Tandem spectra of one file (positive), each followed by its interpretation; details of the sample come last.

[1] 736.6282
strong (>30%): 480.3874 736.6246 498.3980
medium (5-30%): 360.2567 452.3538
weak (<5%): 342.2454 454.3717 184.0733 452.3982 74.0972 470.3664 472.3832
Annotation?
No confident match or formula. tR 1275 s.

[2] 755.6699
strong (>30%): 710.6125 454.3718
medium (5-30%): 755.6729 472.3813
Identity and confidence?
Unknown. tR 1276 s.

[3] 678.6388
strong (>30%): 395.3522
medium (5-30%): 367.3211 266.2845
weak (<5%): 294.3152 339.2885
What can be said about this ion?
Best ion formula, uncertain: C43H84NO4+. tR 1282 s.
Assigned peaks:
- 266.2845 C18H36N+
- 294.3152 C20H40N+
- 367.3211 C23H43O3+
- 395.3522 C25H47O3+

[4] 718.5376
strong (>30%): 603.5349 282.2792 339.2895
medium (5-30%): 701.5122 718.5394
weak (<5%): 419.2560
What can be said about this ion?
Composition C39H77NO8P+; not identified further. tR 1282 s.
Assigned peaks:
- 282.2792 C18H36NO+
- 339.2895 C21H39O3+
- 701.5122 C39H74O8P+ (loss of NH3)
- 718.5394 C39H77NO8P+ (precursor)

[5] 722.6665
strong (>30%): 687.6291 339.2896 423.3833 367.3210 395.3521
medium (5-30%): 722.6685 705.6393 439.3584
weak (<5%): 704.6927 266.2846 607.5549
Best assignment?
Level 3: DG 42:2 | C45H84O5 | [M+NH4]+. tR 1284 s.
Assigned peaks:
- 339.2896 C21H39O3+
- 367.3210 C23H43O3+
- 395.3521 C25H47O3+
- 423.3833 C27H51O3+
- 687.6291 C45H83O4+ (loss of H2O + NH3)
- 705.6393 C45H85O5+ (loss of NH3)
- 722.6685 C45H88NO5+ (precursor)

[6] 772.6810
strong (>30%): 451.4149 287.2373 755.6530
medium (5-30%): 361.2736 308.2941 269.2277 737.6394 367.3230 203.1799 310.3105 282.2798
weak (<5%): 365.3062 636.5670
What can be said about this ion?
Ion C49H90NO5+, likely [M+NH4]+ of C49H86O5; structure open. tR 1288 s.
Assigned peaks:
- 203.1799 C15H23+
- 269.2277 C20H29+
- 282.2798 C18H36NO+
- 287.2373 C20H31O+
- 308.2941 C20H38NO+
- 310.3105 C20H40NO+
- 361.2736 C23H37O3+
- 365.3062 C23H41O3+
- 367.3230 C23H43O3+
- 451.4149 C29H55O3+
- 737.6394 C49H85O4+ (loss of H2O + NH3)
- 755.6530 C49H87O5+ (loss of NH3)

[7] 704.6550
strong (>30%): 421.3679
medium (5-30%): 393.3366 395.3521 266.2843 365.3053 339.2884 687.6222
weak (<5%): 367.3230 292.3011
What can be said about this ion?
Ion C45H86NO4+, likely [M+NH4]+ of C45H82O4; structure open. tR 1288 s.
Assigned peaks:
- 266.2843 C18H36N+
- 339.2884 C21H39O3+
- 365.3053 C23H41O3+
- 393.3366 C25H45O3+
- 395.3521 C25H47O3+
- 421.3679 C27H49O3+

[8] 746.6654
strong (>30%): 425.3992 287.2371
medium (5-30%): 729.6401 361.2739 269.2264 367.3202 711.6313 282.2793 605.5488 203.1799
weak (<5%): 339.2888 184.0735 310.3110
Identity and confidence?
DG 20:4_24:0, C47H84O5, [M+NH4]+; diacylglycerol by its class-specific fragments. tR 1289 s.
Assigned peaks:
- 203.1799 C15H23+
- 269.2264 C20H29+
- 282.2793 C18H36NO+
- 287.2371 C20H31O+
- 361.2739 C23H37O3+
- 367.3202 C23H43O3+
- 425.3992 C27H53O3+
- 605.5488 C39H73O4+ (loss of C8H15NO)
- 711.6313 C47H83O4+ (loss of H2O + NH3)
- 729.6401 C47H85O5+ (loss of NH3)

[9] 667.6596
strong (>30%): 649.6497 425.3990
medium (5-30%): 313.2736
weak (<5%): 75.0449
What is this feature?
Composition C43H87O4+; not identified further. Class: Glycerolipids. tR 1294 s.
Assigned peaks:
- 313.2736 C19H37O3+
- 425.3990 C27H53O3+
- 649.6497 C43H85O3+ (loss of H2O)

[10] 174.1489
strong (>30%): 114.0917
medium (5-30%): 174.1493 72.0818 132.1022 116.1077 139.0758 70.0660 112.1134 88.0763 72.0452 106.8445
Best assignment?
Ion C9H20NO2+, likely [M+H]+ of C9H19NO2; structure open. tR 1294 s.
Assigned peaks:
- 70.0660 C4H8N+ (loss of C5H12O2)
- 72.0452 C3H6NO+ (loss of C6H14O)
- 72.0818 C4H10N+ (loss of C5H10O2)
- 88.0763 C4H10NO+ (loss of C5H10O)
- 112.1134 C7H14N+ (loss of C2H6O2)
- 114.0917 C6H12NO+ (loss of C3H8O)
- 116.1077 C6H14NO+ (loss of C3H6O)
- 132.1022 C6H14NO2+ (loss of C3H6)
- 174.1493 C9H20NO2+ (precursor)
Structure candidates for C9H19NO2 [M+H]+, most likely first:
- CC(=O)CC(C)NC(C)(C)CO (in silico), p=0.14
- other, p=0.86

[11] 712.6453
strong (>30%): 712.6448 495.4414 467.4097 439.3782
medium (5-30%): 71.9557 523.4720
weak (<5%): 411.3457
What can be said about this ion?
Lipid: TG 40:0 (C43H82O6, [M+NH4]+). tR 1295 s.
Assigned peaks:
- 439.3782 C27H51O4+
- 467.4097 C29H55O4+
- 495.4414 C31H59O4+
- 523.4720 C33H63O4+ (loss of C10H23NO2)
- 712.6448 C43H86NO6+ (precursor)

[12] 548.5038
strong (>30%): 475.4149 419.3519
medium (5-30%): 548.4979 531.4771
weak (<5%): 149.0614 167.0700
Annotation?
Composition C35H66NO3+; not identified further. tR 1298 s.
Assigned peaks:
- 419.3519 C27H47O3+ (loss of C8H19N)
- 475.4149 C31H55O3+ (loss of C4H11N)
- 531.4771 C35H63O3+ (loss of NH3)

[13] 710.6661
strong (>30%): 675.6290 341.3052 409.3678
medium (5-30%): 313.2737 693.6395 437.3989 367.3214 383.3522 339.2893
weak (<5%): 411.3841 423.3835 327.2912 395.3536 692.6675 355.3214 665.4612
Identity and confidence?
Level 3: DG 18:0_23:1 | C44H84O5 | [M+NH4]+. Chain lengths come from the fragments; sn-positions and double-bond positions are open. tR 1299 s.
Assigned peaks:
- 313.2737 C19H37O3+
- 339.2893 C21H39O3+
- 341.3052 C21H41O3+
- 367.3214 C23H43O3+
- 383.3522 C24H47O3+
- 409.3678 C26H49O3+
- 411.3841 C26H51O3+
- 437.3989 C28H53O3+
- 675.6290 C44H83O4+ (loss of H2O + NH3)
- 693.6395 C44H85O5+ (loss of NH3)

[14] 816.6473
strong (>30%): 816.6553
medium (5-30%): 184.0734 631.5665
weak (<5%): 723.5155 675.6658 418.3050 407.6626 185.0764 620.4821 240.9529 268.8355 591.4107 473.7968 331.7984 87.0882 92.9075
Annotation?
Fragments are those of a phosphatidylcholine. Mass fits PC 38:1, C46H90NO8P, as [M+H]+. tR 1300 s.
Assigned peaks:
- 184.0734 C5H15NO4P+
- 631.5665 C41H75O4+ (loss of C5H16NO4P)
- 675.6658 C45H87O3+ (loss of CH4NO5P)
- 816.6553 C46H91NO8P+ (precursor)

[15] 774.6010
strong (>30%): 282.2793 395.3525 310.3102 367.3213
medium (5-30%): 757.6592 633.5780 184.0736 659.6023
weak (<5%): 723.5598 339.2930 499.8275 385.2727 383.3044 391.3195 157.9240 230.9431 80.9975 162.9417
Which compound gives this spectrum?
Composition C43H85NO8P+; not identified further. Class: Glycerophospholipids. tR 1301 s.
Assigned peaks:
- 184.0736 C5H15NO4P+
- 282.2793 C18H36NO+
- 310.3102 C20H40NO+
- 367.3213 C23H43O3+
- 395.3525 C25H47O3+

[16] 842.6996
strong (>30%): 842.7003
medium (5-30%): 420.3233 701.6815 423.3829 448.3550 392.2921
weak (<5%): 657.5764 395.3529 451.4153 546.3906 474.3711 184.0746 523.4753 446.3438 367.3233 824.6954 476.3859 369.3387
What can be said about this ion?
Composition C49H97NO7P+; not identified further. tR 1302 s.
Assigned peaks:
- 367.3233 C23H43O3+
- 395.3529 C25H47O3+
- 423.3829 C27H51O3+
- 451.4153 C29H55O3+
- 474.3711 C26H53NO4P+
- 476.3859 C26H55NO4P+
- 523.4753 C33H63O4+
- 546.3906 C29H57NO6P+
- 701.6815 C47H89O3+ (loss of C2H8NO4P)
- 824.6954 C49H95NO6P+ (loss of H2O)
- 842.7003 C49H97NO7P+ (precursor)

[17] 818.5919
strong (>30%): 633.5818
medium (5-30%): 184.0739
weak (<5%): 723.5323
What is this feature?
[M+H]+ of PS 38:1, C44H84NO10P (rule-based lipid annotation). tR 1302 s.
Assigned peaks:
- 633.5818 C41H77O4+ (loss of C3H8NO6P)

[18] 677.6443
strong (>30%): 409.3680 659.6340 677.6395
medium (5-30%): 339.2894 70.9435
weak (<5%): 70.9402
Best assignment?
Best ion formula, uncertain: C44H85O4+. tR 1303 s.
Assigned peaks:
- 339.2894 C21H39O3+
- 409.3680 C26H49O3+
- 659.6340 C44H83O3+ (loss of H2O)
- 677.6395 C44H85O4+ (precursor)

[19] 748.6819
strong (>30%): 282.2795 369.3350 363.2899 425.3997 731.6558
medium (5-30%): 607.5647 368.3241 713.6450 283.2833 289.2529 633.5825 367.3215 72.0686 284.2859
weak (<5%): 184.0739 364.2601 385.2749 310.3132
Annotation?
Composition C47H90NO5+; not identified further. Class: Glycerolipids. tR 1303 s.
Assigned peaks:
- 282.2795 C18H36NO+
- 289.2529 C20H33O+
- 363.2899 C23H39O3+
- 367.3215 C23H43O3+
- 369.3350 C23H45O3+
- 425.3997 C27H53O3+
- 607.5647 C39H75O4+ (loss of C8H15NO)
- 633.5825 C41H77O4+ (loss of C6H13NO)
- 713.6450 C47H85O4+ (loss of H2O + NH3)
- 731.6558 C47H87O5+ (loss of NH3)

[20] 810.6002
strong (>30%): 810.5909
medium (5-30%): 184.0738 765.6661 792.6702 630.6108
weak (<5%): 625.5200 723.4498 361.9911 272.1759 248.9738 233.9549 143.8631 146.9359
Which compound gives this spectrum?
Fragments are those of a phosphatidylcholine. Mass fits PC 38:4, C46H84NO8P, as [M+H]+. tR 1304 s.
Assigned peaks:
- 184.0738 C5H15NO4P+

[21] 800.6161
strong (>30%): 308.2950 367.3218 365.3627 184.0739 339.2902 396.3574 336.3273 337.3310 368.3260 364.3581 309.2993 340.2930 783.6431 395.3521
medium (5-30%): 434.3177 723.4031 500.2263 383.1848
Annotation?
Composition C45H87NO8P+; not identified further. tR 1305 s.
Assigned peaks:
- 184.0739 C5H15NO4P+
- 308.2950 C20H38NO+
- 336.3273 C22H42NO+
- 339.2902 C21H39O3+
- 364.3581 C24H46NO+
- 367.3218 C23H43O3+
- 395.3521 C25H47O3+

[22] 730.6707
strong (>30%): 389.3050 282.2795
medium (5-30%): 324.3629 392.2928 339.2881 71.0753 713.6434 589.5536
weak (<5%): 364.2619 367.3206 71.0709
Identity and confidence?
Composition C47H88NO4+; not identified further. Class: Glycerolipids. tR 1307 s.
Assigned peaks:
- 282.2795 C18H36NO+
- 324.3629 C22H46N+
- 339.2881 C21H39O3+
- 389.3050 C25H41O3+
- 589.5536 C39H73O3+ (loss of C8H15NO)
- 713.6434 C47H85O4+ (loss of NH3)

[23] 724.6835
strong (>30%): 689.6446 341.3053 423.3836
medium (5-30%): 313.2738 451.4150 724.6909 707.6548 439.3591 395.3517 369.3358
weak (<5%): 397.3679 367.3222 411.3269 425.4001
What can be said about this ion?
[M+NH4]+ of DG 18:0_24:1, C45H86O5 (rule-based lipid annotation). tR 1313 s.
Assigned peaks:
- 313.2738 C19H37O3+
- 341.3053 C21H41O3+
- 367.3222 C23H43O3+
- 369.3358 C23H45O3+
- 395.3517 C25H47O3+
- 397.3679 C25H49O3+
- 423.3836 C27H51O3+
- 451.4150 C29H55O3+
- 689.6446 C45H85O4+ (loss of H2O + NH3)
- 707.6548 C45H87O5+ (loss of NH3)
- 724.6909 C45H90NO5+ (precursor)

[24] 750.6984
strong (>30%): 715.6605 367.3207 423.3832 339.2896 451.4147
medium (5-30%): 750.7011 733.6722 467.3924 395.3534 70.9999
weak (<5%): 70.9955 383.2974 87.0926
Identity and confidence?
[M+NH4]+ of DG 44:2, C47H88O5 (rule-based lipid annotation). tR 1314 s.
Assigned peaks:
- 339.2896 C21H39O3+
- 367.3207 C23H43O3+
- 395.3534 C25H47O3+
- 423.3832 C27H51O3+
- 451.4147 C29H55O3+
- 715.6605 C47H87O4+ (loss of H2O + NH3)
- 733.6722 C47H89O5+ (loss of NH3)
- 750.7011 C47H92NO5+ (precursor)

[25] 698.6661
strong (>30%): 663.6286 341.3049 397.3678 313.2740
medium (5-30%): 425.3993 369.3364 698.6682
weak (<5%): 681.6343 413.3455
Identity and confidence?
diacylglycerol; DG 40:0; C43H84O5; [M+NH4]+. tR 1314 s.
Assigned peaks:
- 313.2740 C19H37O3+
- 341.3049 C21H41O3+
- 369.3364 C23H45O3+
- 397.3678 C25H49O3+
- 425.3993 C27H53O3+
- 663.6286 C43H83O4+ (loss of H2O + NH3)
- 698.6682 C43H88NO5+ (precursor)

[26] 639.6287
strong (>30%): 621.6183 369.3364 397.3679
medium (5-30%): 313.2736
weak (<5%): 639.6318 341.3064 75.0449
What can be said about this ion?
Composition C41H83O4+; not identified further. tR 1317 s.
Assigned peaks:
- 313.2736 C19H37O3+
- 369.3364 C23H45O3+
- 397.3679 C25H49O3+
- 621.6183 C41H81O3+ (loss of H2O)
- 639.6318 C41H83O4+ (precursor)

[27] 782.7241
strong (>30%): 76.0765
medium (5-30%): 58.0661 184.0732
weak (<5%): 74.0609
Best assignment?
Composition C48H96NO6+; not identified further. tR 1319 s.

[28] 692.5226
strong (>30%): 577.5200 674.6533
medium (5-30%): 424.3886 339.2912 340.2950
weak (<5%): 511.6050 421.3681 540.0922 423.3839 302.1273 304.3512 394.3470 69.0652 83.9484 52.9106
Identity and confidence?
Composition C37H75NO8P+; not identified further. tR 1321 s.
Assigned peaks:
- 339.2912 C21H39O3+
- 421.3681 C27H49O3+

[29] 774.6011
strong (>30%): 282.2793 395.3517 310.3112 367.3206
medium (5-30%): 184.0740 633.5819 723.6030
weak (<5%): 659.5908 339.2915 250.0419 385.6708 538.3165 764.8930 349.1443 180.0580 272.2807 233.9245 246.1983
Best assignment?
Composition C43H85NO8P+; not identified further. Class: Glycerophospholipids. tR 1324 s.
Assigned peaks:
- 184.0740 C5H15NO4P+
- 282.2793 C18H36NO+
- 310.3112 C20H40NO+
- 339.2915 C21H39O3+
- 367.3206 C23H43O3+
- 395.3517 C25H47O3+
- 633.5819 C41H77O4+ (loss of C2H8NO4P)

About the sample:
Organism: Mus musculus
Instrument: Q Exactive
This injection: material: whole brain; extract: chloroform lipid extract, 3x diluted; genotype: wild type
Dataset: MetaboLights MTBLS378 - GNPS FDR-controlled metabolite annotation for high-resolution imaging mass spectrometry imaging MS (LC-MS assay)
